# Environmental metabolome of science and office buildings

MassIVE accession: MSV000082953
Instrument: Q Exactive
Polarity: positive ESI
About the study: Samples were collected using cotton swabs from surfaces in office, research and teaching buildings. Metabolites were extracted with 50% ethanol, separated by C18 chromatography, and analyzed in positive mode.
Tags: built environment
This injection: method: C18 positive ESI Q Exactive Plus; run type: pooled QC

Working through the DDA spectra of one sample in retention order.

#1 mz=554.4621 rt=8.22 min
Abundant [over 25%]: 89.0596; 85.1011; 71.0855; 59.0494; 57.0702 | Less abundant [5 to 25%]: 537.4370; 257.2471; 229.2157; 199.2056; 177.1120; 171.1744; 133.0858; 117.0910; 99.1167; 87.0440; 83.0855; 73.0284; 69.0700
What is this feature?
Likely formula C29H60O8 ([M+NH4]+, ion C29H64NO8+). Class: Organooxygen compounds.
Fragment ions: 537.4370 C29H61O8+ loss of NH3 | 257.2471 C16H33O2+ | 229.2157 C14H29O2+ | 199.2056 C13H27O+ | 171.1744 C11H23O+ | 117.0910 C6H13O2+ | 99.1167 C7H15+ | 87.0440 C4H7O2+ | 85.1011 C6H13+ | 83.0855 C6H11+ | 73.0284 C3H5O2+ | 71.0855 C5H11+ | 69.0700 C5H9+ | 59.0494 C3H7O+ | 57.0702 C4H9+
Chance of each structure for C29H60O8 [M+NH4]+: CCCCCCCCCCCCOCC(C)OCC(C)OCC(C)OCCOCCOCCOCCO 0.10 | CCCCCCCCCCOCC(C)OCC(C)OCC(C)OCC(C)OCC(C)OCCOCCO (in silico) 0.04 | CCCCCCCCCCOCC(C)OCC(C)OCC(C)OCCOCCOCCOCCOCC (in silico) 0.03 | none of these 0.83

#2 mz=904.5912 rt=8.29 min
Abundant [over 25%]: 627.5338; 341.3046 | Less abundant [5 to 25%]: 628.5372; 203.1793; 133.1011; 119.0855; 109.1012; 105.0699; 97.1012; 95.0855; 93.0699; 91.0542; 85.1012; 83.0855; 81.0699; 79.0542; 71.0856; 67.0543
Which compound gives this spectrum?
Level 3: PI 38:4 | C47H83O13P | [M+NH4]+. Sum composition; the individual chains are not resolved.
Fragment ions: 627.5338 C41H71O4+ | 341.3046 C21H41O3+ | 203.1793 C15H23+ | 133.1011 C10H13+ | 119.0855 C9H11+ | 109.1012 C8H13+ | 105.0699 C8H9+ | 97.1012 C7H13+ | 95.0855 C7H11+ | 93.0699 C7H9+ | 91.0542 C7H7+ | 85.1012 C6H13+ | 83.0855 C6H11+ | 81.0699 C6H9+ | 79.0542 C6H7+ | 71.0856 C5H11+ | 67.0543 C5H7+

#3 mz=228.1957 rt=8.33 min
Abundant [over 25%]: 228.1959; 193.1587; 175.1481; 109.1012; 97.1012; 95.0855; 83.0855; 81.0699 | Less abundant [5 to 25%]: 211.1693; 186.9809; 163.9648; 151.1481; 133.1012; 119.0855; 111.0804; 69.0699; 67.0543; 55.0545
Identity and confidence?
The ion is C13H26NO2+.
Fragment ions: 228.1959 C13H26NO2+ (precursor) | 211.1693 C13H23O2+ loss of NH3 | 193.1587 C13H21O+ loss of H2O + NH3 | 175.1481 C13H19+ loss of 2 H2O + NH3 | 151.1481 C11H19+ loss of C2H7NO2 | 133.1012 C10H13+ loss of C3H13NO2 | 119.0855 C9H11+ | 111.0804 C7H11O+ | 109.1012 C8H13+ | 97.1012 C7H13+ | 95.0855 C7H11+ | 83.0855 C6H11+ | 81.0699 C6H9+ | 69.0699 C5H9+ | 67.0543 C5H7+ | 55.0545 C4H7+

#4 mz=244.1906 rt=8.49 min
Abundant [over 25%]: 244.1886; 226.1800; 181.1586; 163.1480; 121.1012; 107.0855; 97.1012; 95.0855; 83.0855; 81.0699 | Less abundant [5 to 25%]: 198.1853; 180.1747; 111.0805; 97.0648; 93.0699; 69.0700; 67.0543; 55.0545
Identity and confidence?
The ion is C13H26NO3+. Class: Fatty Acyls.
Fragment ions: 244.1886 C13H26NO3+ (precursor) | 226.1800 C13H24NO2+ loss of H2O | 198.1853 C12H24NO+ loss of CH2O2 | 181.1586 C12H21O+ loss of CH5NO2 | 180.1747 C12H22N+ loss of CH2O2 + H2O | 163.1480 C12H19+ loss of CH7NO3 | 121.1012 C9H13+ | 111.0805 C7H11O+ | 107.0855 C8H11+ | 97.1012 C7H13+ | 97.0648 C6H9O+ | 95.0855 C7H11+ | 93.0699 C7H9+ | 83.0855 C6H11+ | 81.0699 C6H9+ | 69.0700 C5H9+ | 67.0543 C5H7+ | 55.0545 C4H7+

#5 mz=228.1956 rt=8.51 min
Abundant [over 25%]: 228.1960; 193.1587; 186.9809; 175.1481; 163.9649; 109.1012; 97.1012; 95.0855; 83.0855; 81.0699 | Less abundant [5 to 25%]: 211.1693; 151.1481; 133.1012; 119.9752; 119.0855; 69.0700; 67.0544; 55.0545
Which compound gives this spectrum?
The ion is C13H26NO2+.
Fragment ions: 228.1960 C13H26NO2+ (precursor) | 211.1693 C13H23O2+ loss of NH3 | 193.1587 C13H21O+ loss of H2O + NH3 | 175.1481 C13H19+ loss of 2 H2O + NH3 | 151.1481 C11H19+ loss of C2H7NO2 | 133.1012 C10H13+ loss of C3H13NO2 | 119.0855 C9H11+ | 109.1012 C8H13+ | 97.1012 C7H13+ | 95.0855 C7H11+ | 83.0855 C6H11+ | 81.0699 C6H9+ | 69.0700 C5H9+ | 67.0544 C5H7+ | 55.0545 C4H7+

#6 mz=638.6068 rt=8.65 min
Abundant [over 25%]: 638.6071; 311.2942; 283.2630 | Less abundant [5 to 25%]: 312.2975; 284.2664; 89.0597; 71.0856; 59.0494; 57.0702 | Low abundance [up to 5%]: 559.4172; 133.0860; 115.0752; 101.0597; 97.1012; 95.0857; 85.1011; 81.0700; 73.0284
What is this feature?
The ion is C40H80NO4+.
Fragment ions: 638.6071 C40H80NO4+ (precursor) | 311.2942 C20H39O2+ | 283.2630 C18H35O2+ | 85.1011 C6H13+ | 71.0856 C5H11+ | 59.0494 C3H7O+ | 57.0702 C4H9+

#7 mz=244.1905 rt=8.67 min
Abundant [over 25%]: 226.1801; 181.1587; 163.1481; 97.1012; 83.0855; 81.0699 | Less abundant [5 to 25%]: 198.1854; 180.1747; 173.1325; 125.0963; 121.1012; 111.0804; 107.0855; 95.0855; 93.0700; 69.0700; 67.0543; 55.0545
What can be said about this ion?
Likely formula C13H25NO3 ([M+H]+, ion C13H26NO3+). Class: Fatty Acyls.
Fragment ions: 226.1801 C13H24NO2+ loss of H2O | 198.1854 C12H24NO+ loss of CH2O2 | 181.1587 C12H21O+ loss of CH5NO2 | 180.1747 C12H22N+ loss of CH2O2 + H2O | 173.1325 C13H17+ loss of H9NO3 | 163.1481 C12H19+ loss of CH7NO3 | 125.0963 C8H13O+ | 121.1012 C9H13+ | 111.0804 C7H11O+ | 107.0855 C8H11+ | 97.1012 C7H13+ | 95.0855 C7H11+ | 93.0700 C7H9+ | 83.0855 C6H11+ | 81.0699 C6H9+ | 69.0700 C5H9+ | 67.0543 C5H7+ | 55.0545 C4H7+
Chance of each structure for C13H25NO3 [M+H]+: 13-amino-13-oxotridecanoic acid, NC(=O)CCCCCCCCCCCC(=O)O (in silico) 0.21 | none of these 0.79

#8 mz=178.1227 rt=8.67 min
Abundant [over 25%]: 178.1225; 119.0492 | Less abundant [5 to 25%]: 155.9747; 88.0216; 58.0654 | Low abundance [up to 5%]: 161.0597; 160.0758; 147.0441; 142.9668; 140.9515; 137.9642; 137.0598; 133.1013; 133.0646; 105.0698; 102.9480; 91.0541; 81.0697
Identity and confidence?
The ion is C11H16NO+.
Fragment ions: 178.1225 C11H16NO+ (precursor) | 133.1013 C10H13+ loss of CH3NO | 133.0646 C9H9O+ loss of C2H7N | 119.0492 C8H7O+ loss of C3H9N | 105.0698 C8H9+ loss of C3H7NO | 91.0541 C7H7+ loss of C4H9NO | 81.0697 C6H9+ loss of C5H7NO | 58.0654 C3H8N+
Chance of each structure for C11H16NO [M]+: trimethyl(phenacyl)azanium, C[N+](C)(C)CC(=O)c1ccccc1 0.23 | (3-formylphenyl)methyl-trimethylazanium, C[N+](C)(C)Cc1cccc(C=O)c1 0.18 | (2-formylphenyl)methyl-trimethylazanium, C[N+](C)(C)Cc1ccccc1C=O 0.17 | (4-formylphenyl)methyl-trimethylazanium, C[N+](C)(C)Cc1ccc(C=O)cc1 0.04 | none of these 0.38

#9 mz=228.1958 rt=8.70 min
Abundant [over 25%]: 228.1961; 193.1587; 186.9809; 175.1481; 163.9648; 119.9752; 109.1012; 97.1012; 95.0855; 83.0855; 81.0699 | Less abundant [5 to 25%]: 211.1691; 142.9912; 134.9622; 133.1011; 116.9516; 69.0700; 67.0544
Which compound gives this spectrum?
The ion is C13H26NO2+.
Fragment ions: 228.1961 C13H26NO2+ (precursor) | 211.1691 C13H23O2+ loss of NH3 | 193.1587 C13H21O+ loss of H2O + NH3 | 175.1481 C13H19+ loss of 2 H2O + NH3 | 133.1011 C10H13+ loss of C3H13NO2 | 109.1012 C8H13+ | 97.1012 C7H13+ | 95.0855 C7H11+ | 83.0855 C6H11+ | 81.0699 C6H9+ | 69.0700 C5H9+ | 67.0544 C5H7+

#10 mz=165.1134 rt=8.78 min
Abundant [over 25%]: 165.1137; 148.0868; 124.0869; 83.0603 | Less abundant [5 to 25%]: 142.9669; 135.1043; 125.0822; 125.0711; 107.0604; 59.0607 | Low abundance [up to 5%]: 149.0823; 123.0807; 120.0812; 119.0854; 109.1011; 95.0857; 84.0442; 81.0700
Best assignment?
The ion is C8H13N4+.
Fragment ions: 165.1137 C8H13N4+ (precursor) | 148.0868 C8H10N3+ loss of NH3 | 125.0822 C5H9N4+ loss of C3H4 | 124.0869 C6H10N3+ loss of C2H3N | 107.0604 C6H7N2+ loss of C2H6N2 | 83.0603 C4H7N2+ loss of C4H6N2 | 59.0607 C2H7N2+

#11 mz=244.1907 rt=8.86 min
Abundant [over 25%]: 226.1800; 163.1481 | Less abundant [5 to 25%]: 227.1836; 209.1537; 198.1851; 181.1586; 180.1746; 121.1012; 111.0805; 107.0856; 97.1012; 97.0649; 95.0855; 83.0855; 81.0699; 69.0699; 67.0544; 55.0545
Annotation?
Likely formula C13H25NO3 ([M+H]+, ion C13H26NO3+). Class: Fatty Acyls.
Fragment ions: 226.1800 C13H24NO2+ loss of H2O | 209.1537 C13H21O2+ loss of H2O + NH3 | 198.1851 C12H24NO+ loss of CH2O2 | 181.1586 C12H21O+ loss of CH5NO2 | 180.1746 C12H22N+ loss of CH2O2 + H2O | 163.1481 C12H19+ loss of CH7NO3 | 121.1012 C9H13+ | 111.0805 C7H11O+ | 107.0856 C8H11+ | 97.1012 C7H13+ | 97.0649 C6H9O+ | 95.0855 C7H11+ | 83.0855 C6H11+ | 81.0699 C6H9+ | 69.0699 C5H9+ | 67.0544 C5H7+ | 55.0545 C4H7+
Chance of each structure for C13H25NO3 [M+H]+: 13-amino-13-oxotridecanoic acid, NC(=O)CCCCCCCCCCCC(=O)O (in silico) 0.21 | none of these 0.79

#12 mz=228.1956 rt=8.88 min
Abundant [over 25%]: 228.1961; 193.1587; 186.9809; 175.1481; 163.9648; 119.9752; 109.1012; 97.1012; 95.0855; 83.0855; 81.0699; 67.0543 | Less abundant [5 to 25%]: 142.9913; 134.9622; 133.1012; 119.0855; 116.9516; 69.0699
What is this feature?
The ion is C13H26NO2+.
Fragment ions: 228.1961 C13H26NO2+ (precursor) | 193.1587 C13H21O+ loss of H2O + NH3 | 175.1481 C13H19+ loss of 2 H2O + NH3 | 133.1012 C10H13+ loss of C3H13NO2 | 119.0855 C9H11+ | 109.1012 C8H13+ | 97.1012 C7H13+ | 95.0855 C7H11+ | 83.0855 C6H11+ | 81.0699 C6H9+ | 69.0699 C5H9+ | 67.0543 C5H7+

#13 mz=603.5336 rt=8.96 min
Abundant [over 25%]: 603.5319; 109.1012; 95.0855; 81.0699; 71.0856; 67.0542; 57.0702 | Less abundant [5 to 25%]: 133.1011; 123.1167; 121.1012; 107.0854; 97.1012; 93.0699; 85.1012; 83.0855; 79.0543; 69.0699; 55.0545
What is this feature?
Likely formula C39H72O5 ([M+H-H2O]+, ion C39H71O4+). Class: Glycerolipids.
Fragment ions: 603.5319 C39H71O4+ (precursor) | 133.1011 C10H13+ | 123.1167 C9H15+ | 121.1012 C9H13+ | 109.1012 C8H13+ | 107.0854 C8H11+ | 97.1012 C7H13+ | 95.0855 C7H11+ | 93.0699 C7H9+ | 85.1012 C6H13+ | 83.0855 C6H11+ | 81.0699 C6H9+ | 79.0543 C6H7+ | 71.0856 C5H11+ | 69.0699 C5H9+ | 67.0542 C5H7+ | 57.0702 C4H9+ | 55.0545 C4H7+

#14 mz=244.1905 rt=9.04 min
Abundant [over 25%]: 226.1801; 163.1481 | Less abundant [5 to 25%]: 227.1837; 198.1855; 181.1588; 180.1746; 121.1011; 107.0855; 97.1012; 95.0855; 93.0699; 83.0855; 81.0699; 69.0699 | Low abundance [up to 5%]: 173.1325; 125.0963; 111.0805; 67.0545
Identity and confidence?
Likely formula C13H25NO3 ([M+H]+, ion C13H26NO3+). Class: Fatty Acyls.
Fragment ions: 226.1801 C13H24NO2+ loss of H2O | 198.1855 C12H24NO+ loss of CH2O2 | 181.1588 C12H21O+ loss of CH5NO2 | 180.1746 C12H22N+ loss of CH2O2 + H2O | 173.1325 C13H17+ loss of H9NO3 | 163.1481 C12H19+ loss of CH7NO3 | 125.0963 C8H13O+ | 121.1011 C9H13+ | 111.0805 C7H11O+ | 107.0855 C8H11+ | 97.1012 C7H13+ | 95.0855 C7H11+ | 93.0699 C7H9+ | 83.0855 C6H11+ | 81.0699 C6H9+ | 69.0699 C5H9+ | 67.0545 C5H7+
Chance of each structure for C13H25NO3 [M+H]+: 13-amino-13-oxotridecanoic acid, NC(=O)CCCCCCCCCCCC(=O)O (in silico) 0.21 | none of these 0.79

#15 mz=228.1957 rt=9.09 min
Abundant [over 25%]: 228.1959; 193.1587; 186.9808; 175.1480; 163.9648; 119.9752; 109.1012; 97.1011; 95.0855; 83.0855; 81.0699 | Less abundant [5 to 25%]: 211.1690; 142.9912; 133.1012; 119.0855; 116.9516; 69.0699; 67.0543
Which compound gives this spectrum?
The ion is C13H26NO2+.
Fragment ions: 228.1959 C13H26NO2+ (precursor) | 211.1690 C13H23O2+ loss of NH3 | 193.1587 C13H21O+ loss of H2O + NH3 | 175.1480 C13H19+ loss of 2 H2O + NH3 | 133.1012 C10H13+ loss of C3H13NO2 | 119.0855 C9H11+ | 109.1012 C8H13+ | 97.1011 C7H13+ | 95.0855 C7H11+ | 83.0855 C6H11+ | 81.0699 C6H9+ | 69.0699 C5H9+ | 67.0543 C5H7+

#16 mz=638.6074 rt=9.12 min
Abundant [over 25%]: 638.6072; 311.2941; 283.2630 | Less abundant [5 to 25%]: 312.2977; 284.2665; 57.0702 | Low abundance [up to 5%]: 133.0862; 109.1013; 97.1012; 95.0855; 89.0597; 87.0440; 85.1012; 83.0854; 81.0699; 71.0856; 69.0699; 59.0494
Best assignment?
The ion is C40H80NO4+.
Fragment ions: 638.6072 C40H80NO4+ (precursor) | 311.2941 C20H39O2+ | 283.2630 C18H35O2+ | 71.0856 C5H11+ | 57.0702 C4H9+

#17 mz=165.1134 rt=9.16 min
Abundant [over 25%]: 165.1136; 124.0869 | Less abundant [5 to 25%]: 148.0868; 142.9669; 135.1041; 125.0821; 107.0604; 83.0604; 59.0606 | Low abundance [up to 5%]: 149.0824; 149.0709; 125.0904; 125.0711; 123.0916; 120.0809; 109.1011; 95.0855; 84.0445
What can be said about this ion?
The ion is C8H13N4+.
Fragment ions: 165.1136 C8H13N4+ (precursor) | 148.0868 C8H10N3+ loss of NH3 | 125.0821 C5H9N4+ loss of C3H4 | 124.0869 C6H10N3+ loss of C2H3N | 107.0604 C6H7N2+ loss of C2H6N2 | 83.0604 C4H7N2+ loss of C4H6N2 | 59.0606 C2H7N2+

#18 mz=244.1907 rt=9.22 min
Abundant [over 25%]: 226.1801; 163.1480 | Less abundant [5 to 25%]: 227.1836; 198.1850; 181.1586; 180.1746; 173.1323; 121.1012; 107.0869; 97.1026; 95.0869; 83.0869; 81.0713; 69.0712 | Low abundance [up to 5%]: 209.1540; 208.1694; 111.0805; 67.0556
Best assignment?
Likely formula C13H25NO3 ([M+H]+, ion C13H26NO3+). Class: Fatty Acyls.
Fragment ions: 226.1801 C13H24NO2+ loss of H2O | 198.1850 C12H24NO+ loss of CH2O2 | 181.1586 C12H21O+ loss of CH5NO2 | 180.1746 C12H22N+ loss of CH2O2 + H2O | 173.1323 C13H17+ loss of H9NO3 | 163.1480 C12H19+ loss of CH7NO3 | 121.1012 C9H13+ | 111.0805 C7H11O+
Chance of each structure for C13H25NO3 [M+H]+: 13-amino-13-oxotridecanoic acid, NC(=O)CCCCCCCCCCCC(=O)O (in silico) 0.21 | none of these 0.79

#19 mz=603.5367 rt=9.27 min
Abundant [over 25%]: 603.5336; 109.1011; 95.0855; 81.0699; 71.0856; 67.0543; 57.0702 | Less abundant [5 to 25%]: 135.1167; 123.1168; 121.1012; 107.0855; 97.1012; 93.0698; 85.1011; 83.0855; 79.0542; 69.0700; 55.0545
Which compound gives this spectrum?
Likely formula C39H72O5 ([M+H-H2O]+, ion C39H71O4+). Class: Glycerolipids.
Fragment ions: 603.5336 C39H71O4+ (precursor) | 135.1167 C10H15+ | 123.1168 C9H15+ | 121.1012 C9H13+ | 109.1011 C8H13+ | 107.0855 C8H11+ | 97.1012 C7H13+ | 95.0855 C7H11+ | 93.0698 C7H9+ | 85.1011 C6H13+ | 83.0855 C6H11+ | 81.0699 C6H9+ | 79.0542 C6H7+ | 71.0856 C5H11+ | 69.0700 C5H9+ | 67.0543 C5H7+ | 57.0702 C4H9+ | 55.0545 C4H7+

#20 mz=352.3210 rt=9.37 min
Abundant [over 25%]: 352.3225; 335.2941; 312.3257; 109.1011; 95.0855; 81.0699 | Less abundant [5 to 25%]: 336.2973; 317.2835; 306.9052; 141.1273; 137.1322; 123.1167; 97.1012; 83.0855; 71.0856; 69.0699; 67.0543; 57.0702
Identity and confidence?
The ion is C22H42NO2+.
Fragment ions: 352.3225 C22H42NO2+ (precursor) | 335.2941 C22H39O2+ loss of NH3 | 317.2835 C22H37O+ loss of H2O + NH3 | 141.1273 C9H17O+ | 137.1322 C10H17+ | 123.1167 C9H15+ | 109.1011 C8H13+ | 97.1012 C7H13+ | 95.0855 C7H11+ | 83.0855 C6H11+ | 81.0699 C6H9+ | 71.0856 C5H11+ | 69.0699 C5H9+ | 67.0543 C5H7+ | 57.0702 C4H9+

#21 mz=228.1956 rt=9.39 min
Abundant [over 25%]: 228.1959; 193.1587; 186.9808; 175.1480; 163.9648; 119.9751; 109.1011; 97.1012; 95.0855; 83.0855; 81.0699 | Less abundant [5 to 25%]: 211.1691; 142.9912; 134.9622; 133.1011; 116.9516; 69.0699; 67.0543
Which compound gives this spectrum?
The ion is C13H26NO2+.
Fragment ions: 228.1959 C13H26NO2+ (precursor) | 211.1691 C13H23O2+ loss of NH3 | 193.1587 C13H21O+ loss of H2O + NH3 | 175.1480 C13H19+ loss of 2 H2O + NH3 | 133.1011 C10H13+ loss of C3H13NO2 | 109.1011 C8H13+ | 97.1012 C7H13+ | 95.0855 C7H11+ | 83.0855 C6H11+ | 81.0699 C6H9+ | 69.0699 C5H9+ | 67.0543 C5H7+

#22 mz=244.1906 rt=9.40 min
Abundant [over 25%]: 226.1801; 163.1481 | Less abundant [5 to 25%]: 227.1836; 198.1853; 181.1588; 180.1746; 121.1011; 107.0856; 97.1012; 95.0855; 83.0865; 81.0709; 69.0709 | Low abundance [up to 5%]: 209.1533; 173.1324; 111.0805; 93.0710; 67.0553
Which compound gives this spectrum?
Likely formula C13H25NO3 ([M+H]+, ion C13H26NO3+). Class: Fatty Acyls.
Fragment ions: 226.1801 C13H24NO2+ loss of H2O | 209.1533 C13H21O2+ loss of H2O + NH3 | 198.1853 C12H24NO+ loss of CH2O2 | 181.1588 C12H21O+ loss of CH5NO2 | 180.1746 C12H22N+ loss of CH2O2 + H2O | 173.1324 C13H17+ loss of H9NO3 | 163.1481 C12H19+ loss of CH7NO3 | 121.1011 C9H13+ | 111.0805 C7H11O+ | 107.0856 C8H11+ | 97.1012 C7H13+ | 95.0855 C7H11+
Chance of each structure for C13H25NO3 [M+H]+: 13-amino-13-oxotridecanoic acid, NC(=O)CCCCCCCCCCCC(=O)O (in silico) 0.21 | none of these 0.79

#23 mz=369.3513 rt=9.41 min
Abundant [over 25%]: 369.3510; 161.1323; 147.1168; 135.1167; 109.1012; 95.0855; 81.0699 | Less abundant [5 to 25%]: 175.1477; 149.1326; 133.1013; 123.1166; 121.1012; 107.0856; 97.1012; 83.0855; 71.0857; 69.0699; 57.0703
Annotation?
The ion is C27H45+.
Fragment ions: 369.3510 C27H45+ (precursor) | 175.1477 C13H19+ | 161.1323 C12H17+ | 149.1326 C11H17+ | 147.1168 C11H15+ | 135.1167 C10H15+ | 133.1013 C10H13+ | 123.1166 C9H15+ | 121.1012 C9H13+ | 109.1012 C8H13+ | 107.0856 C8H11+ | 97.1012 C7H13+ | 95.0855 C7H11+ | 83.0855 C6H11+ | 81.0699 C6H9+ | 71.0857 C5H11+ | 69.0699 C5H9+ | 57.0703 C4H9+

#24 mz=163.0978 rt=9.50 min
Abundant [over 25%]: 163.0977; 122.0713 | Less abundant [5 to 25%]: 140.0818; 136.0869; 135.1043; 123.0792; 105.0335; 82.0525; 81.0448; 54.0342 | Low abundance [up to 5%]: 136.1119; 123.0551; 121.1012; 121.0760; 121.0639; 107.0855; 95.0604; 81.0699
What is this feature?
The ion is C8H11N4+.
Fragment ions: 163.0977 C8H11N4+ (precursor) | 136.0869 C7H10N3+ loss of HCN | 123.0792 C6H9N3+• | 122.0713 C6H8N3+ loss of C2H3N | 121.0760 C7H9N2+ loss of CH2N2 | 95.0604 C5H7N2+ loss of C3H4N2 | 81.0699 C6H9+ loss of C2H2N4 | 81.0448 C4H5N2+ loss of C4H6N2 | 54.0342 C3H4N+

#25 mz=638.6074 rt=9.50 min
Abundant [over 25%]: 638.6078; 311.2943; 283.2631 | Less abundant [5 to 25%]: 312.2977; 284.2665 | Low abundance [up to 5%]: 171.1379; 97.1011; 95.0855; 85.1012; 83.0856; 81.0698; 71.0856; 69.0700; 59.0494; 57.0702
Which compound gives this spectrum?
The ion is C40H80NO4+.
Fragment ions: 638.6078 C40H80NO4+ (precursor) | 311.2943 C20H39O2+ | 283.2631 C18H35O2+ | 71.0856 C5H11+ | 57.0702 C4H9+

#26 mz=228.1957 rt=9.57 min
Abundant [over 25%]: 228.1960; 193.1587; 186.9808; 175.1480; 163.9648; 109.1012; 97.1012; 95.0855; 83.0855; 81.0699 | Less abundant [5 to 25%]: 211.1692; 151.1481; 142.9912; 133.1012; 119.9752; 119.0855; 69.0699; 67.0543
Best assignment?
The ion is C13H26NO2+.
Fragment ions: 228.1960 C13H26NO2+ (precursor) | 211.1692 C13H23O2+ loss of NH3 | 193.1587 C13H21O+ loss of H2O + NH3 | 175.1480 C13H19+ loss of 2 H2O + NH3 | 151.1481 C11H19+ loss of C2H7NO2 | 133.1012 C10H13+ loss of C3H13NO2 | 119.0855 C9H11+ | 109.1012 C8H13+ | 97.1012 C7H13+ | 95.0855 C7H11+ | 83.0855 C6H11+ | 81.0699 C6H9+ | 69.0699 C5H9+ | 67.0543 C5H7+

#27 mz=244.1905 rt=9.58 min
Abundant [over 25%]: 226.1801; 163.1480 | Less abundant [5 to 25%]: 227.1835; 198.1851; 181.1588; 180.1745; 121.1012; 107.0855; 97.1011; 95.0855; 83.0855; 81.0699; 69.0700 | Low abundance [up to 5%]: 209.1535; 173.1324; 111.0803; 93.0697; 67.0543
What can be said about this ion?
Likely formula C13H25NO3 ([M+H]+, ion C13H26NO3+). Class: Fatty Acyls.
Fragment ions: 226.1801 C13H24NO2+ loss of H2O | 209.1535 C13H21O2+ loss of H2O + NH3 | 198.1851 C12H24NO+ loss of CH2O2 | 181.1588 C12H21O+ loss of CH5NO2 | 180.1745 C12H22N+ loss of CH2O2 + H2O | 173.1324 C13H17+ loss of H9NO3 | 163.1480 C12H19+ loss of CH7NO3 | 121.1012 C9H13+ | 111.0803 C7H11O+ | 107.0855 C8H11+ | 97.1011 C7H13+ | 95.0855 C7H11+ | 93.0697 C7H9+ | 83.0855 C6H11+ | 81.0699 C6H9+ | 69.0700 C5H9+ | 67.0543 C5H7+
Chance of each structure for C13H25NO3 [M+H]+: 13-amino-13-oxotridecanoic acid, NC(=O)CCCCCCCCCCCC(=O)O (in silico) 0.21 | none of these 0.79

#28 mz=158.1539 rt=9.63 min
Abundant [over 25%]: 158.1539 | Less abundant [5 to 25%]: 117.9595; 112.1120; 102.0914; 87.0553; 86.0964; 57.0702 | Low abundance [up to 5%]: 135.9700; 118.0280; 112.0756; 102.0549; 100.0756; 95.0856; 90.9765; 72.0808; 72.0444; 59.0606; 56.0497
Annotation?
Likely formula C9H19NO ([M+H]+, ion C9H20NO+).
Fragment ions: 158.1539 C9H20NO+ (precursor) | 112.1120 C7H14N+ loss of C2H6O | 102.0914 C5H12NO+ loss of C4H8 | 100.0756 C5H10NO+ loss of C4H10 | 95.0856 C7H11+ loss of C2H9NO | 86.0964 C5H12N+ loss of C4H8O | 72.0808 C4H10N+ loss of C5H10O | 72.0444 C3H6NO+ loss of C6H14 | 57.0702 C4H9+ | 56.0497 C3H6N+

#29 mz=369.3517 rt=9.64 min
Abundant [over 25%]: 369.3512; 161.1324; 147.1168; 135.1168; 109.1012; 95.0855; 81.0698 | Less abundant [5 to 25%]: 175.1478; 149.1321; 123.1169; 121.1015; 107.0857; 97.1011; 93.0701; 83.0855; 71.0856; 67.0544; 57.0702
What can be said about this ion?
The ion is C27H45+.
Fragment ions: 369.3512 C27H45+ (precursor) | 175.1478 C13H19+ | 161.1324 C12H17+ | 149.1321 C11H17+ | 147.1168 C11H15+ | 135.1168 C10H15+ | 123.1169 C9H15+ | 121.1015 C9H13+ | 109.1012 C8H13+ | 107.0857 C8H11+ | 97.1011 C7H13+ | 95.0855 C7H11+ | 93.0701 C7H9+ | 83.0855 C6H11+ | 81.0698 C6H9+ | 71.0856 C5H11+ | 67.0544 C5H7+ | 57.0702 C4H9+
